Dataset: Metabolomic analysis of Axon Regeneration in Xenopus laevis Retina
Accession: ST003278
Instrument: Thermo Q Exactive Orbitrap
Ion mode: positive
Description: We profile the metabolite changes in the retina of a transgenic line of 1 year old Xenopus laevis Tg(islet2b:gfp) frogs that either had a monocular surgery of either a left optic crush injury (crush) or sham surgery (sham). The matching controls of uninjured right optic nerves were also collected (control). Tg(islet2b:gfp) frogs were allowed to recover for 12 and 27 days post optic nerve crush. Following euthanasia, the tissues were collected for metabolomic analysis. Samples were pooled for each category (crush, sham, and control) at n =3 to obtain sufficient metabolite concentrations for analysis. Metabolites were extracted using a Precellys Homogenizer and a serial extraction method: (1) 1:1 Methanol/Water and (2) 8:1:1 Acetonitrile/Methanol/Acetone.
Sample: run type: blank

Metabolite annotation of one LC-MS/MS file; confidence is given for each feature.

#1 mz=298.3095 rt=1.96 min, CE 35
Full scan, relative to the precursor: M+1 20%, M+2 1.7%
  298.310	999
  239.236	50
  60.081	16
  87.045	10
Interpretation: Composition C19H40NO+; not identified further.
Peak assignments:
  60.081 C3H10N+
  239.236 C16H31O+
  298.310 C19H40NO+ (precursor)

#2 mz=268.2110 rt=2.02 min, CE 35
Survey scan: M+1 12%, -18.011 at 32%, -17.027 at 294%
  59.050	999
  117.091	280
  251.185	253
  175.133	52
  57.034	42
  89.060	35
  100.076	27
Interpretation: C12H30NO5+; most likely C12H26O5 as [M+NH4]+. No structure assigned. Class: Organooxygen compounds.
Candidates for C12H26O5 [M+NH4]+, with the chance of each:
  3-[3-[3-(3-hydroxypropoxy)propoxy]propoxy]propan-1-ol, OCCCOCCCOCCCOCCCO (48%)
  Tetrapropylene glycol, CC(O)COC(C)COC(C)COC(C)CO (23%)
  something else (29%)
Peak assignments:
  57.034 C3H5O+
  59.050 C3H7O+
  117.091 C6H13O2+
  175.133 C9H19O3+
  251.185 C12H27O5+

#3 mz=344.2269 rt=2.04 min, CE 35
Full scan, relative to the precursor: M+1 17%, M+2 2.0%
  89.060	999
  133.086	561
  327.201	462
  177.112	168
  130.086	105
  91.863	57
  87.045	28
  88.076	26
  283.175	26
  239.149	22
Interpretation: heptaethylene glycol, OCCOCCOCCOCCOCCOCCOCCO; C14H30O8, [M+NH4]+. No standard was run. Class: Organooxygen compounds.
Candidates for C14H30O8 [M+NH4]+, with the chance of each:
  heptaethylene glycol, OCCOCCOCCOCCOCCOCCOCCO (94%)
  something else (6%)
Peak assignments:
  89.060 C4H9O2+
  133.086 C6H13O3+
  177.112 C8H17O4+
  327.201 C14H31O8+

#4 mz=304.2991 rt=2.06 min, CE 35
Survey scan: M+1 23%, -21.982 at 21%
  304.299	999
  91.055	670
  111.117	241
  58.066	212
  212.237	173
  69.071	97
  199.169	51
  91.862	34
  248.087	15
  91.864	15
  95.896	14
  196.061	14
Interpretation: [M]+ of C21H38N: Benzododecinium, CCCCCCCCCCCC[N+](C)(C)Cc1ccccc1, or an isomer much like it. Class: Benzene and substituted derivatives.
Candidates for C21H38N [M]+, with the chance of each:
  Benzododecinium, CCCCCCCCCCCC[N+](C)(C)Cc1ccccc1 (93%)
  something else (7%)
Peak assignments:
  58.066 C3H8N+
  69.071 C5H9+
  91.055 C7H7+
  111.117 C8H15+
  212.237 C14H30N+
  304.299 C21H38N+ (precursor)

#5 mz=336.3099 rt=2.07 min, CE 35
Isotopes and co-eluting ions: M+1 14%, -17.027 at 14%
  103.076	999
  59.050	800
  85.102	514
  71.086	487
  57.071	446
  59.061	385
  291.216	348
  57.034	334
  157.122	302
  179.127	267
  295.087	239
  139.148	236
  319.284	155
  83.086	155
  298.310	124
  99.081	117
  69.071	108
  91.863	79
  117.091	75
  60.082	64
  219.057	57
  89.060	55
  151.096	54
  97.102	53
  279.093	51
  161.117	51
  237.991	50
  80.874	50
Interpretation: C18H42NO4+; most likely C18H38O4 as [M+NH4]+. No structure assigned.
Peak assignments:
  57.034 C3H5O+
  57.071 C4H9+
  59.050 C3H7O+
  69.071 C5H9+
  71.086 C5H11+
  83.086 C6H11+
  85.102 C6H13+
  97.102 C7H13+
  99.081 C6H11O+
  103.076 C5H11O2+
  117.091 C6H13O2+
  139.148 C10H19+
  151.096 C6H15O4+
  157.122 C9H17O2+
  161.117 C8H17O3+
  179.127 C8H19O4+
  319.284 C18H39O4+

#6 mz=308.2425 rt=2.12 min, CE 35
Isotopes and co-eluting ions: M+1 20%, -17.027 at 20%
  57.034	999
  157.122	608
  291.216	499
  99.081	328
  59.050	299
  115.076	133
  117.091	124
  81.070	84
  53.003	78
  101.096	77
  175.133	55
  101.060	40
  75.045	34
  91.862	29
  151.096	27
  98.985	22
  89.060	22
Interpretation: C15H34NO5+; most likely C15H30O5 as [M+NH4]+. No structure assigned.
Candidates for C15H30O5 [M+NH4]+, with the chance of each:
  C=CCOCC(C)OCC(C)OCC(C)OCC(C)O (44%)
  2-[2-[2-(2-prop-2-enoxypropoxy)propoxy]propoxy]propan-1-ol, C=CCOC(C)COC(C)COC(C)COC(C)CO (9%)
  CC1COC(C)COC(C)COC(C)COC(C)CO1 (in silico) (3%)
  something else (44%)
Peak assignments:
  53.003 C3HO+
  57.034 C3H5O+
  59.050 C3H7O+
  81.070 C6H9+
  99.081 C6H11O+
  101.060 C5H9O2+
  101.096 C6H13O+
  115.076 C6H11O2+
  117.091 C6H13O2+
  157.122 C9H17O2+
  175.133 C9H19O3+
  291.216 C15H31O5+

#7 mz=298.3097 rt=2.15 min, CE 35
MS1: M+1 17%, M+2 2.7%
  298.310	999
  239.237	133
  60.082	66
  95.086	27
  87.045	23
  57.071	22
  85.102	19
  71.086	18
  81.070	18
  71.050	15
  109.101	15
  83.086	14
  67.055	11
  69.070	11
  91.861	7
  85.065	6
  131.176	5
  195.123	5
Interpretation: C19H40NO+; most likely C19H40NO as [M]+. No structure assigned.
Candidates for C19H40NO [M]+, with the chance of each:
  CCCCCCCCCCCCC(=O)CCC[N+](C)(C)C (in silico) (15%)
  trimethyl(5-oxohexadecyl)azanium, CCCCCCCCCCCC(=O)CCCC[N+](C)(C)C (5%)
  something else (80%)
Peak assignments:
  57.071 C4H9+
  60.082 C3H10N+
  67.055 C5H7+
  69.070 C5H9+
  71.050 C4H7O+
  71.086 C5H11+
  81.070 C6H9+
  83.086 C6H11+
  85.065 C5H9O+
  85.102 C6H13+
  95.086 C7H11+
  109.101 C8H13+
  239.237 C16H31O+
  298.310 C19H40NO+ (precursor)

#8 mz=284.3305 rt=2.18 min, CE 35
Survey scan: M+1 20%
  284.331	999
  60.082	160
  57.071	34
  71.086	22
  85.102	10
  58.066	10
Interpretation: C19H42N+; most likely C19H42N as [M]+. No structure assigned. Class: Organonitrogen compounds.
Candidates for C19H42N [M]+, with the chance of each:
  cetrimonium, CCCCCCCCCCCCCCCC[N+](C)(C)C (14%)
  something else (86%)
Peak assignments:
  57.071 C4H9+
  58.066 C3H8N+
  60.082 C3H10N+
  71.086 C5H11+
  85.102 C6H13+
  284.331 C19H42N+ (precursor)

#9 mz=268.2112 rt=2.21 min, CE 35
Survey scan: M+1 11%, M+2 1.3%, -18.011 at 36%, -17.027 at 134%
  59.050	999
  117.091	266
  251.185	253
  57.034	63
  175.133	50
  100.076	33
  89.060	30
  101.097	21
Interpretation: C12H30NO5+; most likely C12H26O5 as [M+NH4]+. No structure assigned. Class: Organooxygen compounds.
Candidates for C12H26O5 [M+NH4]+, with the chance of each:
  3-[3-[3-(3-hydroxypropoxy)propoxy]propoxy]propan-1-ol, OCCCOCCCOCCCOCCCO (48%)
  Tetrapropylene glycol, CC(O)COC(C)COC(C)COC(C)CO (23%)
  something else (29%)
Peak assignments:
  57.034 C3H5O+
  59.050 C3H7O+
  117.091 C6H13O2+
  175.133 C9H19O3+
  251.185 C12H27O5+

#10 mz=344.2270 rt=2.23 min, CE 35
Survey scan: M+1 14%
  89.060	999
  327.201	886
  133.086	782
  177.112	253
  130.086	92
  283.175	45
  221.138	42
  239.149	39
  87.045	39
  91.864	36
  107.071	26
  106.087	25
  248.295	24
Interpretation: heptaethylene glycol, OCCOCCOCCOCCOCCOCCOCCO; C14H30O8, [M+NH4]+. No standard was run. Class: Organooxygen compounds.
Candidates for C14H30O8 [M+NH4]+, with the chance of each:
  heptaethylene glycol, OCCOCCOCCOCCOCCOCCOCCO (95%)
  something else (5%)
Peak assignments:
  89.060 C4H9O2+
  133.086 C6H13O3+
  177.112 C8H17O4+
  283.175 C12H27O7+
  327.201 C14H31O8+

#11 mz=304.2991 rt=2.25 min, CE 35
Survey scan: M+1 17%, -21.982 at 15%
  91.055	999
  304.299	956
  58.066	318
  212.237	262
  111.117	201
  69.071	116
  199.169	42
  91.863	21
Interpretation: [M]+ of C21H38N: Benzododecinium, CCCCCCCCCCCC[N+](C)(C)Cc1ccccc1, or an isomer much like it. Class: Benzene and substituted derivatives.
Candidates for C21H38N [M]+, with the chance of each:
  Benzododecinium, CCCCCCCCCCCC[N+](C)(C)Cc1ccccc1 (95%)
  something else (5%)
Peak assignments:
  58.066 C3H8N+
  69.071 C5H9+
  91.055 C7H7+
  111.117 C8H15+
  212.237 C14H30N+
  304.299 C21H38N+ (precursor)

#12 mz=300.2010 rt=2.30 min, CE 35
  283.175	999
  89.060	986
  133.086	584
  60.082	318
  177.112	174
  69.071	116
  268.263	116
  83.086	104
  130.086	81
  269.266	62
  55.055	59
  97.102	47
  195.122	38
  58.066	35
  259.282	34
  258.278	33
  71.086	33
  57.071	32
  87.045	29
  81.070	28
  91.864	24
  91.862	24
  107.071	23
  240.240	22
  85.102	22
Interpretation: Composition C12H30NO7+; not identified further. Class: Organooxygen compounds.
Peak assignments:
  55.055 C4H7+
  69.071 C5H9+
  83.086 C6H11+
  89.060 C4H9O2+
  97.102 C7H13+
  133.086 C6H13O3+
  283.175 C12H27O7+

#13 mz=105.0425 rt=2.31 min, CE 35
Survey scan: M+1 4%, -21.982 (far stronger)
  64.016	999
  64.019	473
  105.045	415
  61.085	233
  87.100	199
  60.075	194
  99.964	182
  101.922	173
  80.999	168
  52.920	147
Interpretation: No confident match or formula.

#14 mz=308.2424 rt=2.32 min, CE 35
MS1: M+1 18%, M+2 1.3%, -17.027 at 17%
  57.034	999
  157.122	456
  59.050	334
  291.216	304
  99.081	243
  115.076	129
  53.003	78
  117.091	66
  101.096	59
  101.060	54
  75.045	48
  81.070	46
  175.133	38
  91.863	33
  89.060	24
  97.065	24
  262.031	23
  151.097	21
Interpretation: C15H34NO5+; most likely C15H30O5 as [M+NH4]+. No structure assigned.
Candidates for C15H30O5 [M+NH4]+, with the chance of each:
  C=CCOCC(C)OCC(C)OCC(C)OCC(C)O (44%)
  2-[2-[2-(2-prop-2-enoxypropoxy)propoxy]propoxy]propan-1-ol, C=CCOC(C)COC(C)COC(C)COC(C)CO (9%)
  CC1COC(C)COC(C)COC(C)COC(C)CO1 (in silico) (3%)
  something else (44%)
Peak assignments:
  53.003 C3HO+
  57.034 C3H5O+
  59.050 C3H7O+
  75.045 C3H7O2+
  81.070 C6H9+
  99.081 C6H11O+
  101.060 C5H9O2+
  101.096 C6H13O+
  115.076 C6H11O2+
  117.091 C6H13O2+
  157.122 C9H17O2+
  291.216 C15H31O5+

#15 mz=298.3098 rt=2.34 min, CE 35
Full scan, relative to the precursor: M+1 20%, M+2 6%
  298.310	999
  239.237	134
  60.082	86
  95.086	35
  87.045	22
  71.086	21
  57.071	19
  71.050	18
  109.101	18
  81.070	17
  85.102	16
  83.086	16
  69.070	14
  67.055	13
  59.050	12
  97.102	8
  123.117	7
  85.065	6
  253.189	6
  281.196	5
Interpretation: C19H40NO+; most likely C19H40NO as [M]+. No structure assigned.
Candidates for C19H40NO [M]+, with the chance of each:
  CCCCCCCCCCCCC(=O)CCC[N+](C)(C)C (in silico) (15%)
  trimethyl(5-oxohexadecyl)azanium, CCCCCCCCCCCC(=O)CCCC[N+](C)(C)C (5%)
  something else (80%)
Peak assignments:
  57.071 C4H9+
  59.050 C3H7O+
  60.082 C3H10N+
  67.055 C5H7+
  69.070 C5H9+
  71.050 C4H7O+
  71.086 C5H11+
  81.070 C6H9+
  83.086 C6H11+
  85.065 C5H9O+
  85.102 C6H13+
  95.086 C7H11+
  97.102 C7H13+
  109.101 C8H13+
  123.117 C9H15+
  239.237 C16H31O+
  298.310 C19H40NO+ (precursor)

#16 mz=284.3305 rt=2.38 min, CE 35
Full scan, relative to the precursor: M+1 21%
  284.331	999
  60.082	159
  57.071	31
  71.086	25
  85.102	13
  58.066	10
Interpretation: C19H42N+; most likely C19H42N as [M]+. No structure assigned. Class: Organonitrogen compounds.
Candidates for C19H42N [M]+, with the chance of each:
  cetrimonium, CCCCCCCCCCCCCCCC[N+](C)(C)C (14%)
  something else (86%)
Peak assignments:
  57.071 C4H9+
  58.066 C3H8N+
  60.082 C3H10N+
  71.086 C5H11+
  85.102 C6H13+
  284.331 C19H42N+ (precursor)

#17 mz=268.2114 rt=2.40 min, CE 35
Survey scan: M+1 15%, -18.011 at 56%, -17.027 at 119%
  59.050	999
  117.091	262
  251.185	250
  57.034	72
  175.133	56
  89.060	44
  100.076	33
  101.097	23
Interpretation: C12H30NO5+; most likely C12H26O5 as [M+NH4]+. No structure assigned. Class: Organooxygen compounds.
Candidates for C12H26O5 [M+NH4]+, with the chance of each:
  3-[3-[3-(3-hydroxypropoxy)propoxy]propoxy]propan-1-ol, OCCCOCCCOCCCOCCCO (48%)
  Tetrapropylene glycol, CC(O)COC(C)COC(C)COC(C)CO (23%)
  something else (29%)
Peak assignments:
  57.034 C3H5O+
  59.050 C3H7O+
  89.060 C4H9O2+
  117.091 C6H13O2+
  175.133 C9H19O3+
  251.185 C12H27O5+

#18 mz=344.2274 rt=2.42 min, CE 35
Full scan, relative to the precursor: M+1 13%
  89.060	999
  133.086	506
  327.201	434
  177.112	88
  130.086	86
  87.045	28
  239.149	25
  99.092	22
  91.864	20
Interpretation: heptaethylene glycol, OCCOCCOCCOCCOCCOCCOCCO; C14H30O8, [M+NH4]+. No standard was run. Class: Organooxygen compounds.
Candidates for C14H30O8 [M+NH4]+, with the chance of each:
  heptaethylene glycol, OCCOCCOCCOCCOCCOCCOCCO (94%)
  something else (6%)
Peak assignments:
  89.060 C4H9O2+
  133.086 C6H13O3+
  177.112 C8H17O4+
  327.201 C14H31O8+

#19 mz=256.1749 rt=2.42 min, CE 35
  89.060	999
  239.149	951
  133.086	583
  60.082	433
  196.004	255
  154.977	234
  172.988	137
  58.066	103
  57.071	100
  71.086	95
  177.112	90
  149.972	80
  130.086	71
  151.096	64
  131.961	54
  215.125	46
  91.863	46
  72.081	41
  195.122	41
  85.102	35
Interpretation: Composition C10H26NO6+; not identified further. Class: Organooxygen compounds.
Peak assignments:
  57.071 C4H9+
  71.086 C5H11+
  89.060 C4H9O2+
  133.086 C6H13O3+
  151.096 C6H15O4+
  177.112 C8H17O4+
  195.122 C8H19O5+
  239.149 C10H23O6+

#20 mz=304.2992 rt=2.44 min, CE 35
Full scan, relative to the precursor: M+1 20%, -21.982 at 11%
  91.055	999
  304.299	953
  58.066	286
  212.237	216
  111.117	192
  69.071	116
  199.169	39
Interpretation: [M]+ of C21H38N: Benzododecinium, CCCCCCCCCCCC[N+](C)(C)Cc1ccccc1, or an isomer much like it. Class: Benzene and substituted derivatives.
Candidates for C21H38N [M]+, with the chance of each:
  Benzododecinium, CCCCCCCCCCCC[N+](C)(C)Cc1ccccc1 (95%)
  something else (5%)
Peak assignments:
  58.066 C3H8N+
  69.071 C5H9+
  91.055 C7H7+
  111.117 C8H15+
  212.237 C14H30N+
  304.299 C21H38N+ (precursor)
